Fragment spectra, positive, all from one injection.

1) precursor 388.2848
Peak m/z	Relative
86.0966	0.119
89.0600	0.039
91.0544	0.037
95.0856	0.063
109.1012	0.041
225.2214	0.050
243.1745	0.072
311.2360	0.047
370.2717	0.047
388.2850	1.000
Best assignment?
Ion formula C24H38NO3+; adduct and structure open. Eluted at 10.8 min.
Fragment ions: 388.2850 C24H38NO3+ (precursor); 311.2360 C22H31O+ loss of C2H7NO2; 243.1745 C17H23O+ loss of C7H15NO2; 225.2214 C15H29O+ loss of C9H9NO2; 109.1012 C8H13+; 95.0856 C7H11+; 91.0544 C7H7+; 86.0966 C5H12N+

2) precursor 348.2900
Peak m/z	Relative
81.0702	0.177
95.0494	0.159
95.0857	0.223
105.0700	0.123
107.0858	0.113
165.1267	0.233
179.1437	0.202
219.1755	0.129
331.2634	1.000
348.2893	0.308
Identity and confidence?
Ion formula C22H38NO2+; adduct and structure open. Eluted at 10.4 min.
Fragment ions: 348.2893 C22H38NO2+ (precursor); 331.2634 C22H35O2+ loss of NH3; 219.1755 C15H23O+ loss of C7H15NO; 179.1437 C12H19O+ loss of C10H19NO; 165.1267 C11H17O+ loss of C11H21NO; 107.0858 C8H11+; 105.0700 C8H9+; 95.0857 C7H11+; 95.0494 C6H7O+; 81.0702 C6H9+

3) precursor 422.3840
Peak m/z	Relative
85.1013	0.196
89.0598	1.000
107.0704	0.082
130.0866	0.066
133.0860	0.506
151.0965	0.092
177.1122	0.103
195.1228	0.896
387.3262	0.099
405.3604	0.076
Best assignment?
Likely formula C23H48O5 ([M+NH4]+, ion C23H52NO5+). Eluted at 11.6 min.
Chance of each structure for C23H48O5 [M+NH4]+: 2-[2-[2-(2-pentadecoxyethoxy)ethoxy]ethoxy]ethanol, CCCCCCCCCCCCCCCOCCOCCOCCOCCO 52%; something else 48%
Fragment ions: 195.1228 C8H19O5+; 151.0965 C6H15O4+; 107.0704 C4H11O3+; 85.1013 C6H13+

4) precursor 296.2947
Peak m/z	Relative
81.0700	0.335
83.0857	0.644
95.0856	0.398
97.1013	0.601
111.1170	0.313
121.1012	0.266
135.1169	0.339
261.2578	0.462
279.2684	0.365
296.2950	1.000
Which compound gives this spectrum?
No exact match. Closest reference: Lactobacillic acid, CCCCCCC1CC1CCCCCCCCCC(=O)O ([M+H]+ 297.2788), shifted by -0.9840 (+HN -O). 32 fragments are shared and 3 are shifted. Formula C19H37NO, [M+H]+. Suggests O replaced by NH (such as acid to amide). Eluted at 11.5 min.
Fragment ions: 296.2950 C19H38NO+ (precursor); 279.2684 C19H35O+ loss of NH3; 261.2578 C19H33+ loss of H2O + NH3; 135.1169 C10H15+ loss of C9H23NO; 121.1012 C9H13+ loss of C10H25NO; 111.1170 C8H15+ loss of C11H23NO; 97.1013 C7H13+ loss of C12H25NO; 95.0856 C7H11+; 83.0857 C6H11+; 81.0700 C6H9+

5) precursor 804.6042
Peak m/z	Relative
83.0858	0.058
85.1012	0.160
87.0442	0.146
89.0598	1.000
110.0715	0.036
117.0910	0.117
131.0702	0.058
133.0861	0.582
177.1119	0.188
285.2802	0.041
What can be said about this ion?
Likely formula C40H82O14 ([M+NH4]+, ion C40H86NO14+). Class: Organooxygen compounds. Eluted at 11.3 min.
Chance of each structure for C40H82O14 [M+NH4]+: CCCCCCCCCCCCCCOCCOCCOCCOCCOCCOCCOCCOCCOCCOCCOCCOCCOCCO 49%; something else 51%
Fragment ions: 285.2802 C18H37O2+; 177.1119 C8H17O4+; 133.0861 C6H13O3+; 131.0702 C6H11O3+; 117.0910 C6H13O2+; 89.0598 C4H9O2+; 87.0442 C4H7O2+; 85.1012 C6H13+; 83.0858 C6H11+

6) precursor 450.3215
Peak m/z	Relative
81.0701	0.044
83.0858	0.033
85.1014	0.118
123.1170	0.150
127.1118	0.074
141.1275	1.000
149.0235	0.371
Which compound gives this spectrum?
Ion formula C26H44NO5+; adduct and structure open. Class: Benzene and substituted derivatives. Eluted at 11.3 min.
Fragment ions: 149.0235 C8H5O3+; 141.1275 C9H17O+; 127.1118 C8H15O+; 123.1170 C9H15+; 85.1014 C6H13+; 81.0701 C6H9+

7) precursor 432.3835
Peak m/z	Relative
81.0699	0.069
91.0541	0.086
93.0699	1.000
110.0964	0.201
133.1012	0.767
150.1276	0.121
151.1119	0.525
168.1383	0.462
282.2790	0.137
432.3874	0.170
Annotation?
Likely formula C28H49NO2 ([M+H]+, ion C28H50NO2+). Eluted at 11.8 min.
Fragment ions: 432.3874 C28H50NO2+ (precursor); 282.2790 C18H36NO+ loss of C10H14O; 168.1383 C10H18NO+; 151.1119 C10H15O+; 150.1276 C10H16N+; 133.1012 C10H13+; 110.0964 C7H12N+; 93.0699 C7H9+; 91.0541 C7H7+; 81.0699 C6H9+

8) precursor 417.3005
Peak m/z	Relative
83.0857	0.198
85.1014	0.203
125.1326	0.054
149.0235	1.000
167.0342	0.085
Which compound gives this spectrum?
Best ion formula, uncertain: C26H41O4+. Eluted at 11.2 min.
Fragment ions: 167.0342 C8H7O4+; 149.0235 C8H5O3+; 125.1326 C9H17+; 85.1014 C6H13+; 83.0857 C6H11+

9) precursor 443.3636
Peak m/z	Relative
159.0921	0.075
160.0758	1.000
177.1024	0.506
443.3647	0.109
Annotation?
Likely formula C28H46N2O2 ([M+H]+, ion C28H47N2O2+). Eluted at 12.0 min.
Fragment ions: 443.3647 C28H47N2O2+ (precursor); 177.1024 C10H13N2O+; 160.0758 C10H10NO+; 159.0921 C10H11N2+

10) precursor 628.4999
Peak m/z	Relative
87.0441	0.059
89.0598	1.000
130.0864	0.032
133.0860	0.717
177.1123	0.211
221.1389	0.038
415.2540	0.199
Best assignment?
Likely formula C32H66O10 ([M+NH4]+, ion C32H70NO10+). Eluted at 11.2 min.
Chance of each structure for C32H66O10 [M+NH4]+: CCCCCCCCCCCCCCOCCOCCOCCOCCOCCOCCOCCOCCOCCO 50%; something else 50%
Fragment ions: 415.2540 C18H39O10+; 177.1123 C8H17O4+; 133.0860 C6H13O3+; 89.0598 C4H9O2+; 87.0441 C4H7O2+

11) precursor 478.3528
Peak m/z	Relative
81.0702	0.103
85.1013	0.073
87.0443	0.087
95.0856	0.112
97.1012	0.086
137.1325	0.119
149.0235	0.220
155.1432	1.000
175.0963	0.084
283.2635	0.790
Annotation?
Ion formula C28H48NO5+; adduct and structure open. Eluted at 11.6 min.
Fragment ions: 283.2635 C18H35O2+ loss of C10H13NO3; 175.0963 C8H15O4+; 155.1432 C10H19O+; 149.0235 C8H5O3+; 137.1325 C10H17+; 97.1012 C7H13+; 95.0856 C7H11+; 87.0443 C4H7O2+; 85.1013 C6H13+; 81.0702 C6H9+

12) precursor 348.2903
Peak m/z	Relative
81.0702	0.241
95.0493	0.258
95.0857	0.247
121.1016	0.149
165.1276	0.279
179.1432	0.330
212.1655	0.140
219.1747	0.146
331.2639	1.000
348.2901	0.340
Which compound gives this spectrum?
Ion formula C22H38NO2+; adduct and structure open. Eluted at 11.1 min.
Fragment ions: 348.2901 C22H38NO2+ (precursor); 331.2639 C22H35O2+ loss of NH3; 219.1747 C15H23O+ loss of C7H15NO; 212.1655 C12H22NO2+ loss of C10H16; 179.1432 C12H19O+ loss of C10H19NO; 165.1276 C11H17O+ loss of C11H21NO; 121.1016 C9H13+; 95.0857 C7H11+; 95.0493 C6H7O+; 81.0702 C6H9+

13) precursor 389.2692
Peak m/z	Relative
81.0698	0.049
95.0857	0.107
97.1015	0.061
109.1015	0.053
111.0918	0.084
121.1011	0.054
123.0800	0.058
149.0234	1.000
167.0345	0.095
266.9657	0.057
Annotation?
Ion formula C24H37O4+; adduct and structure open. Class: Benzene and substituted derivatives. Eluted at 11.2 min.
Chance of each structure for C24H36O4 [M+H]+: 2-O-(2-cyclohexylethyl) 1-O-octyl benzene-1,2-dicarboxylate, CCCCCCCCOC(=O)c1ccccc1C(=O)OCCC1CCCCC1 11%; 2-O-(2-ethylcyclohexyl) 1-O-octyl benzene-1,2-dicarboxylate, CCCCCCCCOC(=O)c1ccccc1C(=O)OC1CCCCC1CC 6%; CCCCC(CC)COC(=O)c1ccccc1C(=O)OCCC1CCCCC1 6%; something else 77%
Fragment ions: 167.0345 C8H7O4+; 149.0234 C8H5O3+; 123.0800 C8H11O+; 121.1011 C9H13+; 109.1015 C8H13+; 97.1015 C7H13+; 95.0857 C7H11+; 81.0698 C6H9+

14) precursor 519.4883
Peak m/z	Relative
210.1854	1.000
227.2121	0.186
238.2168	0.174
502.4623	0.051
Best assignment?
Ion formula C33H63N2O2+; adduct and structure open. Eluted at 12.9 min.
Fragment ions: 502.4623 C33H60NO2+ loss of NH3; 238.2168 C15H28NO+; 227.2121 C13H27N2O+; 210.1854 C13H24NO+

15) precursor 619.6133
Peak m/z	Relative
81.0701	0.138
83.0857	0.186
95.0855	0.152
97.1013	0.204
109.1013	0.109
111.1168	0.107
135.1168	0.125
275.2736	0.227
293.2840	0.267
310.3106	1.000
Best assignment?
Ion formula C40H79N2O2+; adduct and structure open. Eluted at 11.8 min.
Fragment ions: 310.3106 C20H40NO+; 293.2840 C20H37O+; 275.2736 C20H35+; 135.1168 C10H15+; 111.1168 C8H15+; 109.1013 C8H13+; 97.1013 C7H13+; 95.0855 C7H11+; 83.0857 C6H11+; 81.0701 C6H9+

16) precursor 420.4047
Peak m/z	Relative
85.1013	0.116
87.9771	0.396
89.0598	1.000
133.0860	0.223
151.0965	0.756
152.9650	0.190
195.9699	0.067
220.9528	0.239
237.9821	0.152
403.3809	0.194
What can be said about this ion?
Likely formula C24H50O4 ([M+NH4]+, ion C24H54NO4+). Class: Organooxygen compounds. Eluted at 12.7 min.
Chance of each structure for C24H50O4 [M+NH4]+: 2-[2-(2-octadecoxyethoxy)ethoxy]ethanol, CCCCCCCCCCCCCCCCCCOCCOCCOCCO 48%; something else 52%
Fragment ions: 151.0965 C6H15O4+; 85.1013 C6H13+

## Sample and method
Source given for the study: environmental samples
Instrument: Q Exactive
Run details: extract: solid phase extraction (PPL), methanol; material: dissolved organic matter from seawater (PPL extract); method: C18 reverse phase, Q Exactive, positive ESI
Title: Lab ETNP 2017 and 2018
